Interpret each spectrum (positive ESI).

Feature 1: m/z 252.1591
94.0665=6.6 C6H8N+, 122.0594=10.2 C7H8NO+, 133.0556=4.9, 134.0587=6.7, 136.0757=5.4 C8H10NO+, 147.0630=3.0, 148.0742=49.2, 149.0829=37.2 C9H11NO+•, 162.0913=5.3 C10H12NO+ (C4H10O2 lost), 178.1238=3.8
206.1544=100.0 C13H20NO+ (CH2O2 lost), 234.1510=33.0 C14H20NO2+ (H2O lost), 252.1608=24.8 C14H22NO3+ precursor
Annotation: C14H22NO3+; most likely C14H21NO3 as [M+H]+. No structure assigned. tR 11.9 min.

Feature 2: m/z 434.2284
69.0722=7.2, 70.0681=27.6, 98.0623=5.4, 120.0838=5.5, 144.1032=35.3 C7H14NO2+, 212.1006=4.2, 213.1552=3.2, 217.1306=4.3, 241.1555=22.4 C12H21N2O3+, 263.1392=100.0 C14H19N2O3+
269.1358=8.3, 306.0414=3.8, 434.2278=34.5 C22H32N3O6+ precursor
Annotation: C22H32N3O6+; most likely C22H31N3O6 as [M+H]+. No structure assigned. tR 12.1 min.

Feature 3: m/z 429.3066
69.0717=8.1, 70.0662=21.6 C4H8N+, 72.0848=7.9, 84.0433=9.3, 86.0977=100.0 C5H12N+, 116.0699=10.9, 128.1072=4.6 C7H14NO+, 156.0487=4.1, 166.0874=4.7 C9H12NO2+, 173.1275=66.7
195.0766=6.8 C9H11N2O3+, 199.1799=67.2 C11H23N2O+, 201.1259=37.9 C12H15N3+•, 203.1392=28.8 C9H19N2O3+, 213.0872=5.3 C9H13N2O4+, 227.1754=40.4 C12H23N2O2+, 229.1588=12.3 C16H21O+, 237.0809=5.0, 258.1006=11.7, 263.1369=7.9 C9H19N4O5+
268.1964=5.3, 296.1974=4.2 C15H26N3O3+, 314.2071=23.7 C15H28N3O4+, 338.1403=6.0, 340.2568=9.7, 360.1860=6.2, 411.1922=4.9, 429.3075=5.0 C21H41N4O5+ precursor
Annotation: C21H41N4O5+; most likely C21H40N4O5 as [M+H]+. No structure assigned. tR 11.9 min.

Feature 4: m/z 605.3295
70.0678=11.4, 72.0836=6.2, 169.0994=5.4, 197.0922=7.0 C9H13N2O3+, 214.1186=33.1 C9H16N3O3+, 279.1347=100.0, 282.1831=3.6, 327.2040=12.5, 392.2193=22.2 C20H30N3O5+, 605.3300=31.5 C29H45N6O8+ precursor
Annotation: C29H45N6O8+; most likely C29H44N6O8 as [M+H]+. No structure assigned. Likely class: Polypeptides. tR 11.9 min.

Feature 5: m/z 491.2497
72.0821=5.1 C4H10N+, 84.0487=4.0, 102.0556=4.9 C4H8NO2+, 103.0515=5.2 C3H7N2O2+, 116.0709=13.9 C5H10NO2+, 120.0819=50.8 C8H10N+, 186.0929=15.3 C12H12NO+, 215.1397=20.2 C10H19N2O3+, 231.1067=6.1, 249.1249=78.9 C13H17N2O3+
263.1365=4.7 C9H19N4O5+, 277.1194=100.0 C14H17N2O4+, 279.1267=4.8, 376.1840=48.9, 491.2533=14.6 C24H35N4O7+ precursor
Annotation: C24H35N4O7+; most likely C24H34N4O7 as [M+H]+. No structure assigned. Likely class: Carboxylic acids and derivatives. tR 12.1 min.

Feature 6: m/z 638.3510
84.0474=4.7, 86.0979=39.9, 116.0732=4.5, 226.1184=28.9 C10H16N3O3+, 227.1021=29.0, 242.1514=29.7 C11H20N3O3+, 244.1295=12.4, 254.1520=12.1, 282.1451=9.9, 360.1887=3.6
367.2344=83.6, 395.2289=91.0, 412.2558=27.0, 523.2876=100.0 C24H39N6O7+, 592.2394=4.3, 638.3505=18.6 C29H48N7O9+ precursor
Annotation: C29H48N7O9+; most likely C29H47N7O9 as [M+H]+. No structure assigned. Likely class: Polypeptides. tR 12.0 min.

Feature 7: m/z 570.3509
70.0668=8.6, 86.0956=9.2 C5H12N+, 185.1629=15.8, 211.1404=3.0, 213.1589=17.2, 214.1247=6.6 C14H16NO+, 227.1009=6.4, 245.1118=100.0 C8H15N5O4+•, 255.0820=3.3, 263.1409=4.5 C14H19N2O3+
326.2403=7.6 C12H32N5O5+, 358.1955=14.5 C11H28N5O8+, 486.2542=4.6 C21H36N5O8+ (C6H12 lost), 498.2328=3.9
Annotation: C27H48N5O8+; most likely C27H47N5O8 as [M+H]+. No structure assigned. Likely class: Polypeptides. tR 12.0 min.

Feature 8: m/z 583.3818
70.0689=6.3, 86.0958=6.4 C5H12N+, 130.0488=7.5, 147.0758=12.7, 199.1839=13.4, 227.1043=5.5, 227.1743=9.8, 244.1295=100.0 C10H18N3O4+, 245.1295=22.3 C14H17N2O2+, 246.1343=11.6
337.1600=3.4, 357.2188=9.8, 565.2809=5.8, 583.3884=8.8 C28H51N6O7+ precursor
Annotation: C28H51N6O7+; most likely C28H50N6O7 as [M+H]+. No structure assigned. Likely class: Polypeptides. tR 12.1 min.
Candidates for C28H50N6O7 [M+H]+, with the chance of each: CCC(C)C(N)C(=O)NC(C(=O)NC(C(=O)N1CCCC1C(=O)NC(CCC(N)=O)C(=O)O)C(C)CC)C(C)CC (in silico): 4% | CCC(C)C(NC(=O)C(N)CC(C)C)C(=O)NC(C(=O)N1CCCC1C(=O)NC(CCC(N)=O)C(=O)O)C(C)CC (in silico): 3% | CC(C)CC(N)C(=O)NC(CC(C)C)C(=O)NC(CC(C)C)C(=O)N1CCCC1C(=O)NC(CCC(N)=O)C(=O)O: 3% | other: 90%

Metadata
Source given for the study: vinegar
Mass spectrometer: Agilent 5977B,  TripleTOF5600
This injection: material: commercial vinegar
Study: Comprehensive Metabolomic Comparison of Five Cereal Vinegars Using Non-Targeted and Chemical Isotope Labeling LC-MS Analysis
Keywords: GC-MS, LC-MS
MassIVE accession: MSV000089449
